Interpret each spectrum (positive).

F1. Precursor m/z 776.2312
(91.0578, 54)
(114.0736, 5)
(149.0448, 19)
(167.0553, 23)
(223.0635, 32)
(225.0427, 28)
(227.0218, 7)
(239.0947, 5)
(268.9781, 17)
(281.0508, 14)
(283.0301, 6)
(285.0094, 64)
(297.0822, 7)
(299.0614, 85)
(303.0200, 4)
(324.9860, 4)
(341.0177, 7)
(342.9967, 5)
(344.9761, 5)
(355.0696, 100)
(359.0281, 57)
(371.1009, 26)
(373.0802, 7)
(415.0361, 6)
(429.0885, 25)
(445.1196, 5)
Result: No confident match or formula. Eluted at 12.4 min.

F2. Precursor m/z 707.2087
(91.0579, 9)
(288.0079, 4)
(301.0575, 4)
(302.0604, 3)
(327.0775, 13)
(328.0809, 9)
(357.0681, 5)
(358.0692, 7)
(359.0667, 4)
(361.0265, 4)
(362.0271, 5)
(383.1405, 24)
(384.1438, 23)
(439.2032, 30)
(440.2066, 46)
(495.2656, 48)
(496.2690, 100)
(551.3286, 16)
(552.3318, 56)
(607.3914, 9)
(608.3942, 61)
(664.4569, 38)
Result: Not annotated. Eluted at 12.0 min.

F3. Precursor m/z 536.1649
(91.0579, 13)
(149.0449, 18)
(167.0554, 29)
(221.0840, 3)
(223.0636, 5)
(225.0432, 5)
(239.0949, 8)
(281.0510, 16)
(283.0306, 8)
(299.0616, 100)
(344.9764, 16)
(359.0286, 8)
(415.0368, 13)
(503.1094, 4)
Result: Unknown. Eluted at 11.9 min.

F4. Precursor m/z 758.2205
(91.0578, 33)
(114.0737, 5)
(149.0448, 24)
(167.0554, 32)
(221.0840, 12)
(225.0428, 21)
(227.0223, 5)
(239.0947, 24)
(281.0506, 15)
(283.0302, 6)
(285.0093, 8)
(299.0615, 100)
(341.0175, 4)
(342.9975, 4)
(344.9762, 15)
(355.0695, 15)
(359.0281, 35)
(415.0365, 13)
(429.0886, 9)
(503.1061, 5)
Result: Unknown. Eluted at 12.3 min.

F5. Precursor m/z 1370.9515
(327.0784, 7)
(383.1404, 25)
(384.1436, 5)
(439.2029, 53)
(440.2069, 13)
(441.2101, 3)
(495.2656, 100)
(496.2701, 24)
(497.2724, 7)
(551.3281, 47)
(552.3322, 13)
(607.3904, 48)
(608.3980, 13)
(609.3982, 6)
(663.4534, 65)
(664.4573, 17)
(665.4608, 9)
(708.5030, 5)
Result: Unknown. Eluted at 12.2 min.

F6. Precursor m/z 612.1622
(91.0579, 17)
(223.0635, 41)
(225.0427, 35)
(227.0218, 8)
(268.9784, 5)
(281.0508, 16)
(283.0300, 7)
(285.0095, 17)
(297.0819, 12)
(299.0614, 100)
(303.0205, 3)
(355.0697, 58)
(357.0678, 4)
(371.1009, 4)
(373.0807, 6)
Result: Not annotated. Eluted at 12.2 min.

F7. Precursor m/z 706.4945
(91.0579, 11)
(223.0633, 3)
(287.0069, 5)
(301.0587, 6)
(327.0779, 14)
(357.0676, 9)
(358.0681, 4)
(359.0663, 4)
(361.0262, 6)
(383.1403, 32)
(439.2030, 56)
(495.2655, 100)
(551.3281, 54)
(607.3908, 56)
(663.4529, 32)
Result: No confident match or formula. Eluted at 12.0 min.

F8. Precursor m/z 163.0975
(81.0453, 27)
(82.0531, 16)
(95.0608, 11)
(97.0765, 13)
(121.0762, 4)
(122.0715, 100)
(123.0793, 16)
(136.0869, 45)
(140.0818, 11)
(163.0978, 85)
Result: Composition C8H11N4+; not identified further. (p = 1.00). Eluted at 12.3 min.
Peaks: 81.0453 = C4H5N2+ loss of C4H6N2; 95.0608 = C5H7N2+ loss of C3H4N2; 97.0765 = C5H9N2+ loss of C3H2N2; 122.0715 = C6H8N3+ loss of C2H3N; 136.0869 = C7H10N3+ loss of HCN; 163.0978 = precursor

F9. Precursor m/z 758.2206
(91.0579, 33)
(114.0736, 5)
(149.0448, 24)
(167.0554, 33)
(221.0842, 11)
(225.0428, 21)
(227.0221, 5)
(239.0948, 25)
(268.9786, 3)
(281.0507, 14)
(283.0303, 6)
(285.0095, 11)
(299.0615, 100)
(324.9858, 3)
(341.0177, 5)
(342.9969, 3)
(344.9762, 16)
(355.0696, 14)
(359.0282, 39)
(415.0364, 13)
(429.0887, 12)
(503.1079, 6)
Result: Unassigned. Eluted at 12.1 min.

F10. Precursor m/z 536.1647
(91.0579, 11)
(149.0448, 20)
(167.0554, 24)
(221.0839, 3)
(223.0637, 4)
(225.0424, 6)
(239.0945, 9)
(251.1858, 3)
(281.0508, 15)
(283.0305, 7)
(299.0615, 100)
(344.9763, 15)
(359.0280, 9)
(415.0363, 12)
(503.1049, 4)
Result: Unknown. Eluted at 12.1 min.

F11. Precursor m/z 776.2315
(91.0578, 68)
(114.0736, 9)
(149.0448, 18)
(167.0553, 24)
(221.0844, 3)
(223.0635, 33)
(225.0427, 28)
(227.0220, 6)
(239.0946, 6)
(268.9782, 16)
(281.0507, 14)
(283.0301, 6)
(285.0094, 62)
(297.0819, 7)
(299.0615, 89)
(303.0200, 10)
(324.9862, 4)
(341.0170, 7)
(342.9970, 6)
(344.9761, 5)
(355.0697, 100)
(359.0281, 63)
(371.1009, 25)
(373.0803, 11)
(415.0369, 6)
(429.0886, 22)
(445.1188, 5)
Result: Unknown. Eluted at 12.6 min.

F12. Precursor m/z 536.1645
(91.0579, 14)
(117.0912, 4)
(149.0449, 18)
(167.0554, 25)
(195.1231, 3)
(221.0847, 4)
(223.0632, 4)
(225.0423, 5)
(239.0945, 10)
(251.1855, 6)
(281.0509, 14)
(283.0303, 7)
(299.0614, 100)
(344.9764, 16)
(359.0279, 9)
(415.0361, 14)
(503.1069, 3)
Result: Not annotated. Eluted at 12.2 min.

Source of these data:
Source given for the study: environmental samples
Instrument: Q Exactive
Preparation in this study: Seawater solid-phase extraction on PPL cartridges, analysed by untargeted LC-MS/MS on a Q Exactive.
Material: coastal sea water DOM
Extract: PPL solid-phase extraction
Project: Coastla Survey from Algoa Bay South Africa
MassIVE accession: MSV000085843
